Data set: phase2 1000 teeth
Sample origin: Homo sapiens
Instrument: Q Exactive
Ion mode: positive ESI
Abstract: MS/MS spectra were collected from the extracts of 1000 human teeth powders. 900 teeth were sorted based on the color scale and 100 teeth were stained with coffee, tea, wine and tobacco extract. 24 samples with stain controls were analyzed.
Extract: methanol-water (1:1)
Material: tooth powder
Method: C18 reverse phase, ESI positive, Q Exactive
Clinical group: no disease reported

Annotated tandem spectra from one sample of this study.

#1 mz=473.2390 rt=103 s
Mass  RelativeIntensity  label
86.0599  6  C4H8NO+
86.0963  6  C5H12N+
98.0599  23  C5H8NO+
116.0704  25  C5H10NO2+
126.0548  25  C6H8NO2+
136.0755  66  C8H10NO+
167.1177  9  C9H15N2O+
195.1126  14  C10H15N2O2+
233.1281  58  C13H17N2O2+
261.1228  36  C14H17N2O3+
279.1333  23  C14H19N2O4+ (loss of C10H14N2O2)
358.1758  19  C19H24N3O4+ (loss of C5H9NO2)
376.1862  20  C19H26N3O5+ (loss of C5H7NO)
473.2392  100  precursor
Annotation: C24H33N4O6+; most likely C24H32N4O6 as [M+H]+. No structure assigned. Likely class: Polypeptides. Estimated probability 0.99.
Chance of each structure for C24H32N4O6 [M+H]+: 23% O=C(O)C1CCCN1C(=O)C(Cc1ccc(O)cc1)NC(=O)C1CCCN1C(=O)C1CCCN1 (in silico) | 77% something else

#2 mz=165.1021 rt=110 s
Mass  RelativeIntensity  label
82.0651  10  C5H8N+ (loss of C4H5NO)
105.0696  4  C8H9+ (loss of CH4N2O)
106.0649  4  C7H8N+ (loss of C2H5NO)
108.0806  3  C7H10N+ (loss of C2H3NO)
109.0759  3  C6H9N2+ (loss of C3H4O)
110.0599  3  C6H8NO+ (loss of C3H5N)
120.0806  13  C8H10N+ (loss of CH3NO)
122.0962  3  C8H12N+ (loss of HNCO)
123.0913  4  C7H11N2+ (loss of C2H2O)
137.1070  4  C8H13N2+ (loss of CO)
147.0914  2  C9H11N2+ (loss of H2O)
148.0754  8  C9H10NO+ (loss of NH3)
148.1118  13
165.1020  100  precursor
Annotation: The ion is C9H13N2O+. Estimated probability 0.93.

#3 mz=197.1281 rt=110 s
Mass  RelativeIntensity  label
84.0444  100  C4H6NO+ (loss of C6H11NO)
86.0964  98  C5H12N+ (loss of C5H5NO2)
96.0444  6  C5H6NO+ (loss of C5H11NO)
98.0599  4  C5H8NO+ (loss of C5H9NO)
113.0709  8  C5H9N2O+ (loss of C5H8O)
129.0657  18
141.0655  9  C6H9N2O2+ (loss of C4H8)
151.0858  5  C8H11N2O+ (loss of C2H6O)
152.0704  9  C8H10NO2+ (loss of C2H7N)
152.1066  13  C9H14NO+ (loss of CH3NO)
169.1322  4
179.1171  6  C10H15N2O+ (loss of H2O)
180.1017  4  C10H14NO2+ (loss of NH3)
197.1283  31  precursor
Annotation: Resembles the [M+H]+ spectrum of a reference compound (C=CC=CC(=O)NCCCCCN, m/z 183.1492); the precursor differs by +O -H2. Formula C10H16N2O2, [M+H]+. Treat the relationship as a lead only.

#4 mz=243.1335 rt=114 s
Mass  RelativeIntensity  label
81.0699  5  C6H9+ (loss of C5H10N2O4)
84.0444  69  C4H6NO+ (loss of C7H13NO3)
84.0808  4
86.0964  100  C5H12N+ (loss of C6H7NO4)
102.0912  36  C5H12NO+ (loss of C6H7NO3)
123.1166  12  C9H15+ (loss of C2H4N2O4)
129.0655  9  C5H9N2O2+ (loss of C6H10O2)
132.1017  75  C6H14NO2+ (loss of C5H5NO2)
140.1068  3
141.0654  7  C6H9N2O2+ (loss of C5H10O2)
193.1384  6
197.1281  71  C10H17N2O2+ (loss of CH2O2)
202.1069  3
243.1310  11  precursor
Annotation: The ion is C11H19N2O4+. Likely class: Carboxylic acids and derivatives. Estimated probability 1.00.
Chance of each structure: 22% Pyroglutamylleucine, CC(C)CC(NC(=O)C1CCC(=O)N1)C(=O)O as [M+H]+ | 11% CC(C)CC1NC(=O)C(CCC(=O)O)NC1=O as [M+H]+ | 6% Glu-Leu, CC(C)CC(NC(=O)C(N)CCC(=O)O)C(=O)O as [M+H-H2O]+ | 4% PyroglutamylIsoleucine, CCC(C)C(NC(=O)C1CCC(=O)N1)C(=O)O as [M+H]+ | 57% something else

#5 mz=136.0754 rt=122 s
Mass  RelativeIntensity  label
80.0495  1  C5H6N+ (loss of C3H4O)
91.0541  20  C7H7+ (loss of CH3NO)
93.0696  2  C7H9+ (loss of HNCO)
94.0286  1  C5H4NO+ (loss of C3H6)
94.0652  1  C6H8N+ (loss of C2H2O)
108.0443  1  C6H6NO+ (loss of C2H4)
108.0805  7  C7H10N+ (loss of CO)
117.0568  2
118.0649  6  C8H8N+ (loss of H2O)
119.0490  4  C8H7O+ (loss of NH3)
134.0599  1
136.0755  100  precursor
Annotation: The ion is C8H10NO+. Estimated probability 1.00.

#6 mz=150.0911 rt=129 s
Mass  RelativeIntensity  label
91.0541  17  C7H7+ (loss of C2H5NO)
105.0697  100  C8H9+ (loss of CH3NO)
133.0645  7  C9H9O+ (loss of NH3)
150.0912  11  precursor
Annotation: The ion is C9H12NO+. Estimated probability 1.00.

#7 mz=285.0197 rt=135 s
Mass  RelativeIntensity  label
92.0492  6  C6H6N+ (loss of C4H4ClN3O2S)
108.0441  36  C6H6NO+ (loss of C4H4ClN3OS)
130.0164  4  C4H5ClN3+ (loss of C6H5NO2S)
156.0110  100  C6H6NO2S+ (loss of C4H4ClN3)
285.0198  16  precursor
Annotation: C10H9ClN4O2S, seen as [M+H]+. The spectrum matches Sulfachloropyridazine, Nc1ccc(S(=O)(=O)Nc2ccc(Cl)nn2)cc1 (MSI level 2).

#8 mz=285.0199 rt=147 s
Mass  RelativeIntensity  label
92.0492  4  C6H6N+ (loss of C4H4ClN3O2S)
108.0442  37  C6H6NO+ (loss of C4H4ClN3OS)
110.0597  3  C6H8NO+ (loss of C4H2ClN3OS)
130.0165  3  C4H5ClN3+ (loss of C6H5NO2S)
156.0111  100  C6H6NO2S+ (loss of C4H4ClN3)
285.0201  17  precursor
Annotation: C10H9ClN4O2S, seen as [M+H]+. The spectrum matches Sulfachloropyridazine, Nc1ccc(S(=O)(=O)Nc2ccc(Cl)nn2)cc1 (MSI level 2).

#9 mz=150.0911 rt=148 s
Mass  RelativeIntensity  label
80.0495  5  C5H6N+ (loss of C4H6O)
91.0540  4  C7H7+ (loss of C2H5NO)
94.0648  3  C6H8N+ (loss of C3H4O)
105.0696  11  C8H9+ (loss of CH3NO)
105.9628  2
108.0444  2
108.0804  3
117.0570  3
122.0602  2
122.0962  73  C8H12N+ (loss of CO)
132.0805  3  C9H10N+ (loss of H2O)
133.0645  2
150.0912  100  precursor
Annotation: The ion is C9H12NO+. Estimated probability 1.00.

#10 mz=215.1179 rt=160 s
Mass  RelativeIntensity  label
84.9598  1
86.0965  7
88.1121  1
91.0541  34  C7H7+ (loss of C6H8N2O)
105.0697  2  C8H9+ (loss of C5H6N2O)
124.0630  3
170.0961  1
170.1533  1
174.0913  1
176.9384  1
187.1225  3  C12H15N2+ (loss of CO)
198.0890  2
198.1275  3
215.1178  100  precursor
Annotation: C13H15N2O+; most likely C13H14N2O as [M+H]+. No structure assigned. Estimated probability 0.73.

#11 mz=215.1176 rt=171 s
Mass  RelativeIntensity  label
83.0605  11  C4H7N2+ (loss of C9H8O)
84.9598  3
91.0542  4  C7H7+ (loss of C6H8N2O)
105.0696  6  C8H9+ (loss of C5H6N2O)
109.0757  6  C6H9N2+ (loss of C7H6O)
124.0629  2
137.0708  42  C7H9N2O+ (loss of C6H6)
158.0958  2
170.0960  3  C12H12N+ (loss of CH3NO)
176.9382  4
187.1225  4  C12H15N2+ (loss of CO)
197.1069  2
204.9336  3
215.1177  100  precursor
Annotation: C13H15N2O+; most likely C13H14N2O as [M+H]+. No structure assigned. Estimated probability 0.80.

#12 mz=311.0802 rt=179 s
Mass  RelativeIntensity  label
86.0963  3
92.0494  2  C6H6N+
108.0443  27  C6H6NO+
127.0498  1  C5H7N2O2+ (loss of C7H8N2O2S)
154.0608  3  C6H8N3O2+ (loss of C6H7NO2S)
155.0689  4
156.0113  54  C6H6NO2S+ (loss of C6H9N3O2)
156.0767  59  C6H10N3O2+ (loss of C6H5NO2S)
173.0578  3
218.0231  8  C6H8N3O4S+ (loss of C6H7N)
230.0795  3
245.0803  3
245.1028  16  C12H13N4O2+ (loss of H2O2S)
311.0802  100  precursor
Annotation: [M+H]+, C12H14N4O4S, COc1cc(NS(=O)(=O)c2ccc(N)cc2)nc(OC)n1, Sulfadimethoxine [level 2]

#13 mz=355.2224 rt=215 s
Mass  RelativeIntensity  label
88.0393  8  C3H6NO2+
119.0855  6  C9H11+
133.1011  12  C10H13+
147.1169  9  C11H15+
159.1166  9  C12H15+ (loss of C6H16N2O5)
161.1324  35  C12H17+ (loss of C6H14N2O5)
202.1224  17
204.1382  100  C13H18NO+ (loss of C5H13NO4)
247.1438  32
265.1543  20  C14H21N2O3+ (loss of C4H10O2)
291.1697  28  C16H23N2O3+ (loss of C2H8O2)
293.1853  80  C16H25N2O3+ (loss of C2H6O2)
309.1802  88  C16H25N2O4+ (loss of C2H6O)
337.2115  19  C18H29N2O4+ (loss of H2O)
Annotation: C18H31N2O5+; most likely C18H30N2O5 as [M+H]+. No structure assigned. Estimated probability 0.93.

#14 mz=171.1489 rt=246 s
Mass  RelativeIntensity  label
83.0857  13  C6H11+ (loss of C3H8N2O)
84.0445  5  C4H6NO+ (loss of C5H13N)
86.0601  4  C4H8NO+ (loss of C5H11N)
88.9526  26
89.0709  77  C3H9N2O+ (loss of C6H10)
98.0600  5  C5H8NO+ (loss of C4H11N)
100.1121  9  C6H14N+ (loss of C3H5NO)
106.9630  6
124.9736  4
126.0547  11
129.1019  3
143.0256  3
147.9700  9
171.1492  100  precursor
Annotation: C9H19N2O+; most likely C9H18N2O as [M+H]+. No structure assigned. Estimated probability 0.94.
Chance of each structure for C9H18N2O [M+H]+: 14% 2-amino-N-cyclohexylpropanamide, CC(N)C(=O)NC1CCCCC1 | 6% 1-Cyclohexyl-3-ethylurea, CCNC(=O)NC1CCCCC1 | 80% something else

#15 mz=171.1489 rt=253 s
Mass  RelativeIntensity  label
83.0858  11  C6H11+ (loss of C3H8N2O)
86.0601  5  C4H8NO+ (loss of C5H11N)
86.0964  3
88.9526  25
89.0710  75  C3H9N2O+ (loss of C6H10)
98.0598  5  C5H8NO+ (loss of C4H11N)
100.1118  5  C6H14N+ (loss of C3H5NO)
106.9630  7
124.9735  6
126.0552  9
143.0256  5
147.9448  3
147.9698  9
171.1491  100  precursor
Annotation: C9H19N2O+; most likely C9H18N2O as [M+H]+. No structure assigned. Estimated probability 0.93.
Chance of each structure for C9H18N2O [M+H]+: 14% 2-amino-N-cyclohexylpropanamide, CC(N)C(=O)NC1CCCCC1 | 6% 1-Cyclohexyl-3-ethylurea, CCNC(=O)NC1CCCCC1 | 80% something else

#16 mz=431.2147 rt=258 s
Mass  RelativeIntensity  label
80.9481  4
113.0594  6  C6H9O2+
133.0648  43  C9H9O+
359.1940  54  C18H28N2NaO4+ (loss of C3H4O2)
431.2141  100  precursor
Annotation: C21H32N2NaO6+; most likely C21H32N2O6 as [M+Na]+. No structure assigned. Another ion of the same compound would help confirm this. Estimated probability 0.92.

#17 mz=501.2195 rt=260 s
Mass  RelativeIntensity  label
88.0393  2
99.0438  4  C5H7O2+
341.1835  2
357.1783  49  C18H26N2NaO4+ (loss of C6H8O4)
375.1889  12  C18H28N2NaO5+ (loss of C6H6O3)
429.1992  63  C21H30N2NaO6+ (loss of C3H4O2)
501.2203  100  precursor
Annotation: C24H34N2NaO8+; most likely C24H34N2O8 as [M+Na]+. No structure assigned. Estimated probability 0.96.

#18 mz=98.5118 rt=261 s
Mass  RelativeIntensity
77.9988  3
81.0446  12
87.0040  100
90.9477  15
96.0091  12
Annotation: Unassigned.

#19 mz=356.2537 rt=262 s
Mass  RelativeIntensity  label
81.0699  2
102.0548  4  C4H8NO2+
105.0698  3
119.0853  3
128.0704  6  C6H10NO2+
133.1009  7  C10H13+
161.1323  28  C12H17+ (loss of C6H17N3O4)
204.1381  18
265.1543  3
293.1852  100  C16H25N2O3+ (loss of C2H9NO)
339.2275  10  C18H31N2O4+ (loss of NH3)
Annotation: C18H34N3O4+; most likely C18H30N2O4 as [M+NH4]+. No structure assigned. Estimated probability 0.71.

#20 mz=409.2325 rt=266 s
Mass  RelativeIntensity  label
88.0393  15  C3H6NO2+
99.0439  100  C5H7O2+
117.0544  5  C5H9O3+
133.1010  3
161.1322  9  C12H17+
204.1382  6  C13H18NO+
291.1696  6  C16H23N2O3+ (loss of C5H10O3)
293.1852  14  C16H25N2O3+ (loss of C5H8O3)
337.2115  60  C18H29N2O4+ (loss of C3H4O2)
Annotation: C21H33N2O6+; most likely C21H32N2O6 as [M+H]+. No structure assigned. Estimated probability 0.99.

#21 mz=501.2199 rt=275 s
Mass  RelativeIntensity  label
88.0392  2  C3H6NO2+
99.0440  12  C5H7O2+
287.1723  1
291.1703  1
313.1511  4  C16H22N2NaO3+ (loss of C8H12O5)
341.1834  7  C18H26N2NaO3+ (loss of C6H8O5)
357.1783  14  C18H26N2NaO4+ (loss of C6H8O4)
385.2114  3  C22H29N2O4+ (loss of C2H5NaO4)
407.2195  2
413.2037  5  C21H30N2NaO5+ (loss of C3H4O3)
429.1993  42
457.2316  5  C23H34N2NaO6+ (loss of CO2)
501.2204  100  precursor
Annotation: C24H34N2NaO8+; most likely C24H34N2O8 as [M+Na]+. No structure assigned. Estimated probability 0.96.

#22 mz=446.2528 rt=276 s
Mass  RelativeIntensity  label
91.0541  3
107.0854  8  C8H11+
119.0854  100  C9H11+
129.0546  3
133.0647  20  C9H9O+
135.0803  33  C9H11O+
147.0654  3
281.1388  6  C15H21O5+ (loss of C10H15NO)
415.2100  3
Annotation: C25H36NO6+; most likely C25H32O6 as [M+NH4]+. No structure assigned. Estimated probability 0.90.
Chance of each structure for C25H32O6 [M+NH4]+: 13% Cc1ccc(C2OC(C(O)CO)C3OC(c4ccc(C)c(C)c4)OC(C)C3O2)cc1C | 9% Cc1ccc(C2OC3COC(c4ccc(C(C)C)cc4)OC3C(C(O)CO)O2)cc1C | 5% Cc1ccc(C2OCC3OC(c4ccc(C(C)C)cc4)OC(C(O)CO)C3O2)cc1C | 73% something else

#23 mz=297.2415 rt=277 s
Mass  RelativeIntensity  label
81.0700  41  C6H9+
85.1013  30  C6H13+
95.0854  47  C7H11+
97.1012  18  C7H13+
107.0855  20  C8H11+ (loss of C10H22O3)
109.1011  27  C8H13+ (loss of C10H20O3)
113.0960  39  C7H13O+ (loss of C11H20O2)
121.1010  18  C9H13+ (loss of C9H20O3)
133.1011  23  C10H13+ (loss of C8H20O3)
135.1166  27  C10H15+ (loss of C8H18O3)
148.0754  20
149.1324  19  C11H17+ (loss of C7H16O3)
261.2209  35  C18H29O+ (loss of 2 H2O)
279.2314  100  C18H31O2+ (loss of H2O)
Annotation: The ion is C18H33O3+. Estimated probability 1.00.

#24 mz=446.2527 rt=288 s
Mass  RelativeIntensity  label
91.0540  7  C7H7+
102.0914  3
107.0853  7  C8H11+
113.0597  9  C6H9O2+
119.0854  51  C9H11+
131.0705  2
133.0647  100  C9H9O+
133.1010  13  C10H13+
135.0805  14  C9H11O+
149.0958  2
263.1276  13  C15H19O4+ (loss of C10H17NO2)
281.1376  18  C15H21O5+ (loss of C10H15NO)
354.2193  7
Annotation: C25H36NO6+; most likely C25H32O6 as [M+NH4]+. No structure assigned. Estimated probability 0.95.
Chance of each structure for C25H32O6 [M+NH4]+: 19% Cc1ccc(C2OC3COC(c4ccc(C(C)C)cc4)OC3C(C(O)CO)O2)cc1C | 10% Cc1ccc(C2OCC3OC(c4ccc(C(C)C)cc4)OC(C(O)CO)C3O2)cc1C | 5% Cc1ccc(C2OC(C(O)CO)C3OC(c4ccc(C)c(C)c4)OC(C)C3O2)cc1C | 66% something else

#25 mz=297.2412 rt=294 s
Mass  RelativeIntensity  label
81.0699  65  C6H9+
93.0697  54  C7H9+
95.0854  75  C7H11+
97.1011  24  C7H13+
107.0856  35  C8H11+ (loss of C10H22O3)
109.1010  34  C8H13+ (loss of C10H20O3)
121.1009  100  C9H13+ (loss of C9H20O3)
135.1167  65  C10H15+ (loss of C8H18O3)
232.9278  40
233.2258  57  C17H29+ (loss of CH2O2 + H2O)
243.2089  35
250.9381  28
261.2201  58  C18H29O+ (loss of 2 H2O)
279.2310  67  C18H31O2+ (loss of H2O)
Annotation: The ion is C18H33O3+. Estimated probability 1.00.

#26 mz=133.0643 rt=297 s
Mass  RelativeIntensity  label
79.0543  16  C6H7+ (loss of C3H2O)
88.0213  3
89.0019  4
98.0070  2
103.0541  7  C8H7+ (loss of CH2O)
105.0697  53  C8H9+ (loss of CO)
117.9597  2
123.0802  22
133.0647  100  precursor
Annotation: The ion is C9H9O+. Likely class: Benzene and substituted derivatives. Estimated probability 1.00.

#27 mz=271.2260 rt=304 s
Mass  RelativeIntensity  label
81.0699  67  C6H9+ (loss of C10H22O3)
83.0855  51  C6H11+ (loss of C10H20O3)
95.0853  100  C7H11+ (loss of C9H20O3)
97.1011  37  C7H13+ (loss of C9H18O3)
107.0853  13  C8H11+ (loss of C8H20O3)
109.1011  81  C8H13+ (loss of C8H18O3)
111.1170  26  C8H15+ (loss of C8H16O3)
121.1009  20  C9H13+ (loss of C7H18O3)
123.1162  33  C9H15+ (loss of C7H16O3)
135.1166  35  C10H15+ (loss of C6H16O3)
207.2112  24  C15H27+ (loss of CH2O2 + H2O)
217.1950  18  C16H25+ (loss of 3 H2O)
235.2054  22  C16H27O+ (loss of 2 H2O)
271.2269  59  precursor
Annotation: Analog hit: 8-hydroxy-8-(3-octyloxiran-2-yl)octanoic acid | CCCCCCCCC1OC1C(O)CCCCCCC(=O)O | [M+H]+ | delta -44.0262 | -C2H4O. Likely C16H30O3, observed as [M+H]+. Treat the relationship as a lead only.

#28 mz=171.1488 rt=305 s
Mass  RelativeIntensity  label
83.0856  11  C6H11+ (loss of C3H8N2O)
88.9526  24
89.0709  65  C3H9N2O+ (loss of C6H10)
93.0695  2
98.0598  2
100.1119  5  C6H14N+ (loss of C3H5NO)
106.9629  5
124.9736  5
126.0546  5
147.9450  2
147.9690  12
147.9888  2
165.9798  2
171.1489  100  precursor
Annotation: C9H19N2O+; most likely C9H18N2O as [M+H]+. No structure assigned. Estimated probability 0.94.
Chance of each structure for C9H18N2O [M+H]+: 14% 2-amino-N-cyclohexylpropanamide, CC(N)C(=O)NC1CCCCC1 | 6% 1-Cyclohexyl-3-ethylurea, CCNC(=O)NC1CCCCC1 | 80% something else

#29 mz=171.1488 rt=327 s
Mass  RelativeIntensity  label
83.0856  13  C6H11+ (loss of C3H8N2O)
84.0444  2
88.9525  16
89.0709  67  C3H9N2O+ (loss of C6H10)
90.9478  4
100.1119  6  C6H14N+ (loss of C3H5NO)
106.9629  3
124.9736  3
126.0548  5
129.9579  2
147.9689  11
156.0932  6
165.9788  2
171.1490  100  precursor
Annotation: C9H19N2O+; most likely C9H18N2O as [M+H]+. No structure assigned. Estimated probability 0.95.
Chance of each structure for C9H18N2O [M+H]+: 10% 2-amino-N-cyclohexylpropanamide, CC(N)C(=O)NC1CCCCC1 | 90% something else

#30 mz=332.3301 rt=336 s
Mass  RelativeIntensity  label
91.0541  37  C7H7+
119.0853  2  C9H11+
240.2682  25  C16H34N+ (loss of C7H8)
332.3305  100  precursor
Annotation: [M]+ of C23H42N: Benzyl-dimethyl-tetradecylammonium, CCCCCCCCCCCCCC[N+](C)(C)Cc1ccccc1, or an isomer much like it. Estimated probability 0.99.
Chance of each structure for C23H42N [M]+: 99% Benzyl-dimethyl-tetradecylammonium, CCCCCCCCCCCCCC[N+](C)(C)Cc1ccccc1 | 1% something else
